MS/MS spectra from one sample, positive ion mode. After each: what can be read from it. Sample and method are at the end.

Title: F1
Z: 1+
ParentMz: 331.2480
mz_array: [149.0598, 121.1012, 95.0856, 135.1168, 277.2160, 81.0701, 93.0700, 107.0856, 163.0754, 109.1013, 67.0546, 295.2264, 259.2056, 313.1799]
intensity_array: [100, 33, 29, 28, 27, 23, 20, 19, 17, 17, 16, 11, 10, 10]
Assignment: Ion C18H35O5+, likely [M+H]+ of C18H34O5; structure open. Observed at 3.6 min.
Annotated peaks: 67.0546 C5H7+ | 81.0701 C6H9+ | 93.0700 C7H9+ | 95.0856 C7H11+ | 107.0856 C8H11+ | 109.1013 C8H13+ | 121.1012 C9H13+ | 135.1168 C10H15+ loss of C8H20O5 | 149.0598 C9H9O2+ loss of C9H26O3 | 163.0754 C10H11O2+ loss of C8H24O3 | 259.2056 C18H27O+ loss of H8O4 | 277.2160 C18H29O2+ loss of 3 H2O | 295.2264 C18H31O3+ loss of 2 H2O

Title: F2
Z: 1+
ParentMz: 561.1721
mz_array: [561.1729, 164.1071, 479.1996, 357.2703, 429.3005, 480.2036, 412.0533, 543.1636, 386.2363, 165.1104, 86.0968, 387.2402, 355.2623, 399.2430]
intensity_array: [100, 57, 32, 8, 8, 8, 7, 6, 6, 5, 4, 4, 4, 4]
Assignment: Ion formula C27H33N2O7S2+; adduct and structure open. Class: Benzene and substituted derivatives. Observed at 3.7 min.
Possible structures for C27H33N2O7S2 [M]+ (probability): patent blue V, CCN(CC)c1ccc(C(=C2C=CC(=[N+](CC)CC)C=C2)c2cc(O)c(S(=O)(=O)O)cc2S(=O)(=O)O)cc1: 23% | other: 77%
Annotated peaks: 86.0968 C5H12N+ | 164.1071 C10H14NO+ | 412.0533 C17H18NO7S2+ loss of C10H15N | 479.1996 C27H31N2O4S+ loss of H2O3S | 543.1636 C27H31N2O6S2+ loss of H2O | 561.1729 C27H33N2O7S2+ (precursor)

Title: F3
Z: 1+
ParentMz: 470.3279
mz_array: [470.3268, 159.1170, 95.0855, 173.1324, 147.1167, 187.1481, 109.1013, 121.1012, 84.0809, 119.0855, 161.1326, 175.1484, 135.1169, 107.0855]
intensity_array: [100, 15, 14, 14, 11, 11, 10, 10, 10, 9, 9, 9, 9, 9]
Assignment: Ion formula C29H44NO4+; adduct and structure open. Observed at 3.8 min.
Annotated peaks: 84.0809 C5H10N+ | 95.0855 C7H11+ | 107.0855 C8H11+ | 109.1013 C8H13+ | 119.0855 C9H11+ | 121.1012 C9H13+ | 135.1169 C10H15+ | 147.1167 C11H15+ | 159.1170 C12H15+ | 161.1326 C12H17+ | 173.1324 C13H17+ | 175.1484 C13H19+ | 187.1481 C14H19+ | 470.3268 C29H44NO4+ (precursor)

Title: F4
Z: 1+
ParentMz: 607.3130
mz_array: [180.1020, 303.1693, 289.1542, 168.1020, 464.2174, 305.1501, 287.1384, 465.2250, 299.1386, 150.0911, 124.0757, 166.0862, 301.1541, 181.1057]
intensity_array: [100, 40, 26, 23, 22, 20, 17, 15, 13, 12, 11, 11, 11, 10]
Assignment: Ion C33H43N4O7+, likely [M+H]+ of C33H42N4O7; structure open. Class: Tetrapyrroles and derivatives. Observed at 3.8 min.
Annotated peaks: 124.0757 C7H10NO+ | 150.0911 C9H12NO+ | 166.0862 C9H12NO2+ | 168.1020 C9H14NO2+ | 180.1020 C10H14NO2+ | 287.1384 C16H19N2O3+ | 289.1542 C16H21N2O3+ | 299.1386 C17H19N2O3+ | 301.1541 C17H21N2O3+ | 303.1693 C17H23N2O3+ | 305.1501 C16H21N2O4+ | 464.2174 C26H30N3O5+ loss of C7H13NO2

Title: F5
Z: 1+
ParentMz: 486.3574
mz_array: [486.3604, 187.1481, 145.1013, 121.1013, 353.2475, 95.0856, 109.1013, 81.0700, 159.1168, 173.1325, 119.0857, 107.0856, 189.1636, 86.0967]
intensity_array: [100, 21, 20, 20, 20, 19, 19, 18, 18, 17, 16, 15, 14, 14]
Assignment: Ion formula C30H48NO4+; adduct and structure open. Observed at 3.8 min.
Annotated peaks: 81.0700 C6H9+ | 95.0856 C7H11+ | 107.0856 C8H11+ | 109.1013 C8H13+ | 119.0857 C9H11+ | 121.1013 C9H13+ | 145.1013 C11H13+ | 159.1168 C12H15+ | 173.1325 C13H17+ | 187.1481 C14H19+ | 189.1636 C14H21+ | 353.2475 C24H33O2+ loss of C6H15NO2 | 486.3604 C30H48NO4+ (precursor)

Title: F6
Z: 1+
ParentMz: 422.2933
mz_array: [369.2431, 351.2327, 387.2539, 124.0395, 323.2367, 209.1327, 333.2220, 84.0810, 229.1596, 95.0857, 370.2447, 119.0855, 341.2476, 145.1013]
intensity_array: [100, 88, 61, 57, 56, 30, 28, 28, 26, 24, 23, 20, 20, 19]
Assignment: Ion formula C24H40NO5+; adduct and structure open. Observed at 3.8 min.
Annotated peaks: 95.0857 C7H11+ | 119.0855 C9H11+ | 145.1013 C11H13+ | 209.1327 C16H17+ | 229.1596 C16H21O+ loss of C8H19NO4 | 323.2367 C23H31O+ loss of CH9NO4 | 333.2220 C24H29O+ loss of H11NO4 | 341.2476 C23H33O2+ loss of CH7NO3 | 351.2327 C24H31O2+ loss of H9NO3 | 369.2431 C24H33O3+ loss of 2 H2O + NH3 | 387.2539 C24H35O4+ loss of H2O + NH3

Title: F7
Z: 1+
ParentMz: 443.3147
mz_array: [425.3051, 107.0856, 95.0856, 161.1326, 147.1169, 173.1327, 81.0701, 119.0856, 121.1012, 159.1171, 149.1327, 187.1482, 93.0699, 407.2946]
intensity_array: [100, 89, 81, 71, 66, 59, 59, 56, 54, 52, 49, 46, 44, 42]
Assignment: Ion formula C28H43O4+; adduct and structure open. Observed at 3.9 min.
Annotated peaks: 81.0701 C6H9+ | 93.0699 C7H9+ | 95.0856 C7H11+ | 107.0856 C8H11+ | 119.0856 C9H11+ | 121.1012 C9H13+ | 147.1169 C11H15+ | 149.1327 C11H17+ | 159.1171 C12H15+ | 161.1326 C12H17+ | 173.1327 C13H17+ | 187.1482 C14H19+ | 407.2946 C28H39O2+ loss of 2 H2O | 425.3051 C28H41O3+ loss of H2O

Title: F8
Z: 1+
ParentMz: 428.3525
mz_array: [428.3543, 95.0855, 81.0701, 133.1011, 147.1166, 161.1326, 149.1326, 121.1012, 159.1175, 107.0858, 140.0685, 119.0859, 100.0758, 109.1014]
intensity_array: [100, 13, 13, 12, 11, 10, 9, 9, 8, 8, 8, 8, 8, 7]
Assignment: Ion formula C28H46NO2+; adduct and structure open. Observed at 4.0 min.
Annotated peaks: 81.0701 C6H9+ | 95.0855 C7H11+ | 100.0758 C5H10NO+ | 107.0858 C8H11+ | 109.1014 C8H13+ | 119.0859 C9H11+ | 121.1012 C9H13+ | 133.1011 C10H13+ | 147.1166 C11H15+ | 149.1326 C11H17+ | 159.1175 C12H15+ | 161.1326 C12H17+ | 428.3543 C28H46NO2+ (precursor)

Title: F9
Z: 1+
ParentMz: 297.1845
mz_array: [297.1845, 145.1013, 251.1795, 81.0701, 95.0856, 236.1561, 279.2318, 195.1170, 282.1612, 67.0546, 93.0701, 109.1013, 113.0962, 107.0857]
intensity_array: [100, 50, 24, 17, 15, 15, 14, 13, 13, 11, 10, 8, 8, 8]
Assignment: Ion formula C20H25O2+; adduct and structure open. Observed at 4.0 min.
Annotated peaks: 67.0546 C5H7+ | 81.0701 C6H9+ | 93.0701 C7H9+ | 95.0856 C7H11+ | 107.0857 C8H11+ loss of C12H14O2 | 109.1013 C8H13+ loss of C12H12O2 | 113.0962 C7H13O+ loss of C13H12O | 145.1013 C11H13+ loss of C9H12O2 | 195.1170 C15H15+ loss of C5H10O2 | 236.1561 C18H20+• | 251.1795 C19H23+ loss of CH2O2 | 282.1612 C19H22O2+• | 297.1845 C20H25O2+ (precursor)

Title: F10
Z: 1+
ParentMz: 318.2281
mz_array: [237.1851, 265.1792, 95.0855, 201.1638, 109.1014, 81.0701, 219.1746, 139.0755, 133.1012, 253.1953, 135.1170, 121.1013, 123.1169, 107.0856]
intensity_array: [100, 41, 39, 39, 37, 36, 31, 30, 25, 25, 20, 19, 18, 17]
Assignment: Ion C16H32NO5+, likely [M+NH4]+ of C16H28O5; structure open. Observed at 4.0 min.
Annotated peaks: 81.0701 C6H9+ | 95.0855 C7H11+ | 107.0856 C8H11+ | 109.1014 C8H13+ | 121.1013 C9H13+ loss of C7H19NO5 | 123.1169 C9H15+ loss of C7H17NO5 | 133.1012 C10H13+ loss of C6H19NO5 | 135.1170 C10H15+ loss of C6H17NO5 | 139.0755 C8H11O2+ loss of C8H21NO3 | 201.1638 C15H21+ loss of CH11NO5 | 219.1746 C15H23O+ loss of CH9NO4 | 237.1851 C15H25O2+ loss of CH7NO3 | 265.1792 C16H25O3+ loss of 2 H2O + NH3

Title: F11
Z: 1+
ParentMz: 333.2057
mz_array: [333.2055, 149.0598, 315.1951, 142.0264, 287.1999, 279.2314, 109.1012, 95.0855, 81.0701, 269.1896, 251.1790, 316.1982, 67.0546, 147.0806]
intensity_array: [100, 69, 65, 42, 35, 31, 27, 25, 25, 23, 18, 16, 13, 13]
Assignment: Ion formula C20H29O4+; adduct and structure open. Observed at 4.1 min.
Annotated peaks: 67.0546 C5H7+ | 81.0701 C6H9+ | 95.0855 C7H11+ | 109.1012 C8H13+ | 142.0264 C6H6O4+• | 147.0806 C10H11O+ loss of C10H18O3 | 149.0598 C9H9O2+ loss of C11H20O2 | 251.1790 C19H23+ loss of CH6O4 | 269.1896 C19H25O+ loss of CH2O2 + H2O | 287.1999 C19H27O2+ loss of CH2O2 | 315.1951 C20H27O3+ loss of H2O | 333.2055 C20H29O4+ (precursor)

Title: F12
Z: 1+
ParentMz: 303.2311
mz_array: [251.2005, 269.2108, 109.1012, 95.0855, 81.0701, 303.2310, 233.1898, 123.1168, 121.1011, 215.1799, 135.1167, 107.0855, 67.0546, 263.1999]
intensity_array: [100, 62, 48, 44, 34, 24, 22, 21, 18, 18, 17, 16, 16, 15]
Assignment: Ion formula C20H31O2+; adduct and structure open. Observed at 4.1 min.
Annotated peaks: 67.0546 C5H7+ | 81.0701 C6H9+ | 95.0855 C7H11+ | 107.0855 C8H11+ loss of C12H20O2 | 109.1012 C8H13+ loss of C12H18O2 | 121.1011 C9H13+ loss of C11H18O2 | 123.1168 C9H15+ loss of C11H16O2 | 135.1167 C10H15+ loss of C10H16O2 | 215.1799 C16H23+ loss of C4H8O2 | 233.1898 C16H25O+ loss of C4H6O | 251.2005 C16H27O2+ loss of C4H4 | 263.1999 C17H27O2+ loss of C3H4 | 303.2310 C20H31O2+ (precursor)

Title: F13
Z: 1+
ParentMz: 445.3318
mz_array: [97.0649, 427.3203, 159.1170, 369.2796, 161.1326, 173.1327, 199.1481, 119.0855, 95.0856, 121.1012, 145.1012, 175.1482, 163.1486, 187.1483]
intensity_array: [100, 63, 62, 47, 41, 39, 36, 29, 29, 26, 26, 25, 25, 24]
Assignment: Ion C28H45O4+, likely [M+H]+ of C28H44O4; structure open. Observed at 4.2 min.
Annotated peaks: 95.0856 C7H11+ | 97.0649 C6H9O+ | 119.0855 C9H11+ | 121.1012 C9H13+ | 145.1012 C11H13+ | 159.1170 C12H15+ | 161.1326 C12H17+ | 163.1486 C12H19+ | 173.1327 C13H17+ | 175.1482 C13H19+ | 187.1483 C14H19+ | 199.1481 C15H19+ | 369.2796 C25H37O2+ loss of C3H8O2 | 427.3203 C28H43O3+ loss of H2O

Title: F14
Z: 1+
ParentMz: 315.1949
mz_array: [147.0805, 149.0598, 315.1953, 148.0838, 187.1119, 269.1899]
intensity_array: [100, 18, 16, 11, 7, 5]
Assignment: Ion formula C20H27O3+; adduct and structure open. Observed at 4.3 min.
Annotated peaks: 147.0805 C10H11O+ loss of C10H16O2 | 149.0598 C9H9O2+ loss of C11H18O | 187.1119 C13H15O+ loss of C7H12O2 | 269.1899 C19H25O+ loss of CH2O2 | 315.1953 C20H27O3+ (precursor)

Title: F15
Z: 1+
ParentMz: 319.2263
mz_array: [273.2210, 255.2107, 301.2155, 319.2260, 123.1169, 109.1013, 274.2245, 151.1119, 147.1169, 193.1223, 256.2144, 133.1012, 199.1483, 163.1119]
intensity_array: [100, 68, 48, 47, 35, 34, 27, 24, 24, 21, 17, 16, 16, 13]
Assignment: Ion formula C20H31O3+; adduct and structure open. Observed at 4.5 min.
Annotated peaks: 109.1013 C8H13+ | 123.1169 C9H15+ loss of C11H16O3 | 133.1012 C10H13+ loss of C10H18O3 | 147.1169 C11H15+ loss of C9H16O3 | 151.1119 C10H15O+ loss of C10H16O2 | 163.1119 C11H15O+ loss of C9H16O2 | 193.1223 C12H17O2+ loss of C8H14O | 199.1483 C15H19+ loss of C5H12O3 | 255.2107 C19H27+ loss of CH2O2 + H2O | 273.2210 C19H29O+ loss of CH2O2 | 301.2155 C20H29O2+ loss of H2O | 319.2260 C20H31O3+ (precursor)

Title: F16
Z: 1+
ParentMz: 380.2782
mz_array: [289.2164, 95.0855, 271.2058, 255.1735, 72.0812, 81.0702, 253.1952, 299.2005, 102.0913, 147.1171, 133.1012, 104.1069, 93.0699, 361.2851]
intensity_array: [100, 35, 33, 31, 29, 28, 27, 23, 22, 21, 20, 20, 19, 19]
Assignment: Ion formula C22H38NO4+; adduct and structure open. Observed at 4.6 min.
Annotated peaks: 81.0702 C6H9+ | 93.0699 C7H9+ | 95.0855 C7H11+ | 133.1012 C10H13+ | 147.1171 C11H15+ | 253.1952 C19H25+ loss of C3H13NO4 | 271.2058 C19H27O+ loss of C3H11NO3 | 289.2164 C19H29O2+ loss of C3H9NO2 | 299.2005 C20H27O2+ loss of C2H11NO2

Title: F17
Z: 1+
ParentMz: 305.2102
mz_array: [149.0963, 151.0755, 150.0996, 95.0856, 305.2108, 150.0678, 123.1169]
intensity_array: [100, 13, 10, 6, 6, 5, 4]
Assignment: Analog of 5'-Carboxy-alpha-chromanol (Cc1c(C)c2c(c(C)c1O)CCC(C)(CCCC(C)C(=O)O)O2); mass difference -15.9949, -O. (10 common, 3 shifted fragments) Likely C19H28O3, observed as [M+H]+. Probably one oxygen fewer (a deoxy form); the site is not known. Treat the relationship as a lead only. Observed at 4.6 min.
Annotated peaks: 95.0856 C7H11+ | 123.1169 C9H15+ loss of C10H14O3 | 149.0963 C10H13O+ loss of C9H16O2 | 305.2108 C19H29O3+ (precursor)

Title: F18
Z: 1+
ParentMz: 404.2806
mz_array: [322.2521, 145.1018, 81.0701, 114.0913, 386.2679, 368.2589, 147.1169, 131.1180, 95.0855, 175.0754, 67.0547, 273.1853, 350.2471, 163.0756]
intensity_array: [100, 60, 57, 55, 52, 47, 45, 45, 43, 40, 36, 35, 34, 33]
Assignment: Ion C24H38NO4+, likely [M+H]+ of C24H37NO4; structure open. Class: Steroids and steroid derivatives. Observed at 4.6 min.
Annotated peaks: 67.0547 C5H7+ | 81.0701 C6H9+ | 95.0855 C7H11+ | 114.0913 C6H12NO+ | 145.1018 C11H13+ | 147.1169 C11H15+ | 163.0756 C10H11O2+ | 175.0754 C11H11O2+ | 273.1853 C18H25O2+ loss of C6H13NO2 | 322.2521 C23H32N+ loss of CH6O4 | 350.2471 C24H32NO+ loss of 3 H2O | 368.2589 C24H34NO2+ loss of 2 H2O | 386.2679 C24H36NO3+ loss of H2O

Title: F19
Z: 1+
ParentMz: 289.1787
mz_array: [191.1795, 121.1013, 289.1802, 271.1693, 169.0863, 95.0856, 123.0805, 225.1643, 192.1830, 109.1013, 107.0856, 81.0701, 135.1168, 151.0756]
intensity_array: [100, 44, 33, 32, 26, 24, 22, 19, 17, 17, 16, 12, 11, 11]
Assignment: Tentative composition C18H25O3+. Observed at 4.7 min.
Annotated peaks: 81.0701 C6H9+ | 95.0856 C7H11+ loss of C11H14O3 | 107.0856 C8H11+ loss of C10H14O3 | 109.1013 C8H13+ loss of C10H12O3 | 121.1013 C9H13+ loss of C9H12O3 | 123.0805 C8H11O+ loss of C10H14O2 | 135.1168 C10H15+ loss of C8H10O3 | 151.0756 C9H11O2+ loss of C9H14O | 169.0863 C9H13O3+ loss of C9H12 | 191.1795 C14H23+ loss of C4H2O3 | 225.1643 C17H21+ loss of CH2O2 + H2O | 271.1693 C18H23O2+ loss of H2O | 289.1802 C18H25O3+ (precursor)

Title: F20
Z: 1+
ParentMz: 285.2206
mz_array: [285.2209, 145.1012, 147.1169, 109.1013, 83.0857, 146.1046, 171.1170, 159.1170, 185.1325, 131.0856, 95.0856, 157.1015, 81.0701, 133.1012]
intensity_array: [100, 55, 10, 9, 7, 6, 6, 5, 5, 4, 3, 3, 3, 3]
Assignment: Ion formula C20H29O+; adduct and structure open. Observed at 4.7 min.
Annotated peaks: 81.0701 C6H9+ | 83.0857 C6H11+ | 95.0856 C7H11+ loss of C13H18O | 109.1013 C8H13+ loss of C12H16O | 131.0856 C10H11+ loss of C10H18O | 133.1012 C10H13+ loss of C10H16O | 145.1012 C11H13+ loss of C9H16O | 147.1169 C11H15+ loss of C9H14O | 157.1015 C12H13+ loss of C8H16O | 159.1170 C12H15+ loss of C8H14O | 171.1170 C13H15+ loss of C7H14O | 185.1325 C14H17+ loss of C6H12O | 285.2209 C20H29O+ (precursor)

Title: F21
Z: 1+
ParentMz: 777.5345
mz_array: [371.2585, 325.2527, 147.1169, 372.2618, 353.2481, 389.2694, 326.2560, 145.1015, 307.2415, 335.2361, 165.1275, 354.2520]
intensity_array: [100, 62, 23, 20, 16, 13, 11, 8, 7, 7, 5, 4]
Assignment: Ion formula C48H73O8+; adduct and structure open. Class: Steroids and steroid derivatives. Observed at 4.8 min.
Annotated peaks: 145.1015 C11H13+ | 147.1169 C11H15+ | 165.1275 C11H17O+ | 307.2415 C23H31+ | 325.2527 C23H33O+ | 335.2361 C24H31O+ | 353.2481 C24H33O2+ | 371.2585 C24H35O3+ | 389.2694 C24H37O4+

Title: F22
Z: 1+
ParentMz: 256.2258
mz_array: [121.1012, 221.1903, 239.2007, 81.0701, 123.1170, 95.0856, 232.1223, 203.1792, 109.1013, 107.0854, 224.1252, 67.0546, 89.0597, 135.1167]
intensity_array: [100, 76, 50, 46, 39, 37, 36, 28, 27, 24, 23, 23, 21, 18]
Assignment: Ion C15H30NO2+, likely [M+NH4]+ of C15H26O2; structure open. Observed at 4.9 min.
Annotated peaks: 67.0546 C5H7+ loss of C10H23NO2 | 81.0701 C6H9+ loss of C9H21NO2 | 95.0856 C7H11+ loss of C8H19NO2 | 107.0854 C8H11+ loss of C7H19NO2 | 109.1013 C8H13+ loss of C7H17NO2 | 121.1012 C9H13+ loss of C6H17NO2 | 123.1170 C9H15+ loss of C6H15NO2 | 135.1167 C10H15+ loss of C5H15NO2 | 203.1792 C15H23+ loss of 2 H2O + NH3 | 221.1903 C15H25O+ loss of H2O + NH3 | 239.2007 C15H27O2+ loss of NH3

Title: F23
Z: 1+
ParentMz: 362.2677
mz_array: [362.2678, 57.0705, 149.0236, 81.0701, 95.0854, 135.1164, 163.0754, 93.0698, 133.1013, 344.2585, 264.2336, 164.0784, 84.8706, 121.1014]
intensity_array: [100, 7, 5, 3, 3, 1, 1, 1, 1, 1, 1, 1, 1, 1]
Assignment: Tentative composition C22H36NO3+. Observed at 4.9 min.
Annotated peaks: 57.0705 C4H9+ | 81.0701 C6H9+ | 93.0698 C7H9+ | 95.0854 C7H11+ | 121.1014 C9H13+ | 133.1013 C10H13+ | 135.1164 C10H15+ | 149.0236 C8H5O3+ | 163.0754 C10H11O2+ loss of C12H25NO | 264.2336 C17H30NO+ loss of C5H6O2 | 344.2585 C22H34NO2+ loss of H2O | 362.2678 C22H36NO3+ (precursor)

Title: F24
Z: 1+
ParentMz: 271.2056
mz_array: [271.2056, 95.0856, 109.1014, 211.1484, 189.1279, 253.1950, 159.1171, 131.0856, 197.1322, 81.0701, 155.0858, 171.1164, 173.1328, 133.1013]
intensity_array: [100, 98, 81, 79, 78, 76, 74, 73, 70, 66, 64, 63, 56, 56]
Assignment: Ion formula C19H27O+; adduct and structure open. Observed at 4.9 min.
Annotated peaks: 81.0701 C6H9+ loss of C13H18O | 95.0856 C7H11+ loss of C12H16O | 109.1014 C8H13+ loss of C11H14O | 131.0856 C10H11+ loss of C9H16O | 133.1013 C10H13+ loss of C9H14O | 155.0858 C12H11+ loss of C7H16O | 159.1171 C12H15+ loss of C7H12O | 171.1164 C13H15+ loss of C6H12O | 173.1328 C13H17+ loss of C6H10O | 189.1279 C13H17O+ loss of C6H10 | 197.1322 C15H17+ loss of C4H10O | 211.1484 C16H19+ loss of C3H8O | 253.1950 C19H25+ loss of H2O | 271.2056 C19H27O+ (precursor)

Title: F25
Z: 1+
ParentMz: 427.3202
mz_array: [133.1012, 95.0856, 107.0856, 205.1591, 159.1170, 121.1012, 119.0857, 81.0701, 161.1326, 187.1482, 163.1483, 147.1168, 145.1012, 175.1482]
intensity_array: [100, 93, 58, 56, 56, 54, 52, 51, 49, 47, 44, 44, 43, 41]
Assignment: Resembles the [M+H-H2O]+ spectrum of Asiatic Acid (CC1CCC2(C(=O)O)CCC3(C)C(=CCC4C5(C)CC(O)C(O)C(C)(CO)C5CCC43C)C2C1C, m/z 471.3469); the precursor differs by -C2H4O. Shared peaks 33, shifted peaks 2. Ion formula C28H43O3+. The scaffold is a hypothesis. Observed at 4.9 min.
Annotated peaks: 81.0701 C6H9+ | 95.0856 C7H11+ | 107.0856 C8H11+ | 119.0857 C9H11+ | 121.1012 C9H13+ | 133.1012 C10H13+ | 145.1012 C11H13+ | 147.1168 C11H15+ | 159.1170 C12H15+ | 161.1326 C12H17+ | 163.1483 C12H19+ | 175.1482 C13H19+ | 187.1482 C14H19+ | 205.1591 C14H21O+

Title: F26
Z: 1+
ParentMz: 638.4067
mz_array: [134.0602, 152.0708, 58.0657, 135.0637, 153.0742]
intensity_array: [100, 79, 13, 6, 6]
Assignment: Ion formula C38H56NO7+; adduct and structure open. Observed at 5.1 min.
Annotated peaks: 58.0657 C3H8N+ | 134.0602 C8H8NO+ | 152.0708 C8H10NO2+

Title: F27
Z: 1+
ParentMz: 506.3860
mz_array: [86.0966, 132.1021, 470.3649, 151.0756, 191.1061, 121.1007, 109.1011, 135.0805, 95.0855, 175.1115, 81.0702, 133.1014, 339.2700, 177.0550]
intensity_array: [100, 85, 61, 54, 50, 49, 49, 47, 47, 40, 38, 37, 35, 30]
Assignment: Ion formula C30H52NO5+; adduct and structure open. Observed at 5.1 min.
Annotated peaks: 81.0702 C6H9+ | 86.0966 C5H12N+ | 95.0855 C7H11+ | 109.1011 C8H13+ | 121.1007 C9H13+ | 132.1021 C6H14NO2+ | 133.1014 C10H13+ | 135.0805 C9H11O+ | 151.0756 C9H11O2+ | 175.1115 C12H15O+ | 177.0550 C10H9O3+ | 191.1061 C12H15O2+ | 470.3649 C30H48NO3+ loss of 2 H2O

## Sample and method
Sample origin: Mus musculus
Instrument: Q Exactive
Study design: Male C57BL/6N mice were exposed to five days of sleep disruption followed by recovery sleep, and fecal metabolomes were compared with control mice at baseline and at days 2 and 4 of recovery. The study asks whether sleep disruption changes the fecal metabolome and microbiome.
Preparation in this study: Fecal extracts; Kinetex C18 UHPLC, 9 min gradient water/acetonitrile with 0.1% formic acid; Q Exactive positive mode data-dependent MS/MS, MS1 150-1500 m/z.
Method: C18 UHPLC, Q Exactive, positive mode
Strain: C57BL/6N
Material: feces
Study: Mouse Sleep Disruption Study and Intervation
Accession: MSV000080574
